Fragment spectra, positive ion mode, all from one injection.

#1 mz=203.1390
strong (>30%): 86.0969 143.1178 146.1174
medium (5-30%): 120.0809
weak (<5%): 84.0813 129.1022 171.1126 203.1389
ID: The ion is C9H19N2O3+. Confidence 1.00. Retention 163 s.
Peak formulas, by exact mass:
  m/z 203.1389 C9H19N2O3+ (precursor)
  m/z 146.1174 C7H16NO2+ (C2H3NO lost)
  m/z 143.1178 C7H15N2O+ (C2H4O2 lost)
  m/z 86.0969 C5H12N+ (C4H7NO3 lost)
  m/z 84.0813 C5H10N+ (C4H9NO3 lost)

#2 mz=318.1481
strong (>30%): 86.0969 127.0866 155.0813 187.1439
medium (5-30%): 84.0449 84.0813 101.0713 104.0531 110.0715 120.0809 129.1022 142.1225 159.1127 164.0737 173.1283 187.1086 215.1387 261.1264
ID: Tentative composition C13H24N3O4S+. Confidence 0.70. Retention 160 s.
Peak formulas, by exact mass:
  m/z 261.1264 C11H21N2O3S+ (C2H3NO lost)
  m/z 215.1387 C10H19N2O3+ (C3H5NOS lost)
  m/z 187.1439 C9H19N2O2+ (C4H5NO2S lost)
  m/z 187.1086 C8H15N2O3+ (C5H9NOS lost)
  m/z 173.1283 C8H17N2O2+ (C5H7NO2S lost)
  m/z 164.0737 C6H14NO2S+ (C7H10N2O2 lost)
  m/z 159.1127 C7H15N2O2+ (C6H9NO2S lost)
  m/z 155.0813 C7H11N2O2+ (C6H13NO2S lost)
  m/z 142.1225 C8H16NO+ (C5H8N2O3S lost)
  m/z 127.0866 C6H11N2O+ (C7H13NO3S lost)
  m/z 110.0715 C5H8N3+
  m/z 104.0531 C4H10NS+
  m/z 101.0713 C4H9N2O+
  m/z 86.0969 C5H12N+
  m/z 84.0813 C5H10N+
  m/z 84.0449 C4H6NO+

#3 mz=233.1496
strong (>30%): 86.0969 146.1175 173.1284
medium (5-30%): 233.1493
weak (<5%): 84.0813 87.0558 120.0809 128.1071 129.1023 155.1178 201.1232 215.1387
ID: Likely formula C10H20N2O4 ([M+H]+, ion C10H21N2O4+). Confidence 0.97. Retention 160 s.
Candidates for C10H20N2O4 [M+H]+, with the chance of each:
  CCC(C)C(NC(=O)C(N)CO)C(=O)OC (in silico) 12%
  none of these 88%
Peak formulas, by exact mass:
  m/z 233.1493 C10H21N2O4+ (precursor)
  m/z 173.1284 C8H17N2O2+ (C2H4O2 lost)
  m/z 146.1175 C7H16NO2+ (C3H5NO2 lost)
  m/z 87.0558 C3H7N2O+ (C7H14O3 lost)
  m/z 86.0969 C5H12N+ (C5H9NO4 lost)

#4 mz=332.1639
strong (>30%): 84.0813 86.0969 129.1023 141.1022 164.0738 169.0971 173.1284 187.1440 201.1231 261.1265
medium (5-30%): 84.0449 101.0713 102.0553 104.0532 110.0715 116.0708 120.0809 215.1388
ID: Likely formula C14H25N3O4S ([M+H]+, ion C14H26N3O4S+). Confidence 0.97. Retention 166 s.
Peak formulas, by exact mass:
  m/z 261.1265 C11H21N2O3S+ (C3H5NO lost)
  m/z 215.1388 C10H19N2O3+ (C4H7NOS lost)
  m/z 201.1231 C9H17N2O3+ (C5H9NOS lost)
  m/z 187.1440 C9H19N2O2+ (C5H7NO2S lost)
  m/z 173.1284 C8H17N2O2+ (C6H9NO2S lost)
  m/z 169.0971 C8H13N2O2+ (C6H13NO2S lost)
  m/z 164.0738 C6H14NO2S+ (C8H12N2O2 lost)
  m/z 141.1022 C7H13N2O+ (C7H13NO3S lost)
  m/z 116.0708 C5H10NO2+
  m/z 110.0715 C5H8N3+
  m/z 104.0532 C4H10NS+
  m/z 102.0553 C4H8NO2+
  m/z 101.0713 C4H9N2O+
  m/z 86.0969 C5H12N+
  m/z 84.0813 C5H10N+
  m/z 84.0449 C4H6NO+

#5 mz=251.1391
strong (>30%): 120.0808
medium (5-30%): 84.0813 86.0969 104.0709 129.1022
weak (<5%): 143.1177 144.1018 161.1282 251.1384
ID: Likely formula C13H18N2O3 ([M+H]+, ion C13H19N2O3+). Confidence 0.94. Retention 168 s.
Peak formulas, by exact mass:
  m/z 251.1384 C13H19N2O3+ (precursor)
  m/z 104.0709 C4H10NO2+ (C9H9NO lost)
  m/z 86.0969 C5H12N+ (C8H7NO3 lost)
  m/z 84.0813 C5H10N+ (C8H9NO3 lost)

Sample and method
Study organism: Lingulodinium
MS platform: Q Exactive
Method: positive mode
Material: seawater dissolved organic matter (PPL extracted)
Setting: coastal pier, red tide bloom
Title: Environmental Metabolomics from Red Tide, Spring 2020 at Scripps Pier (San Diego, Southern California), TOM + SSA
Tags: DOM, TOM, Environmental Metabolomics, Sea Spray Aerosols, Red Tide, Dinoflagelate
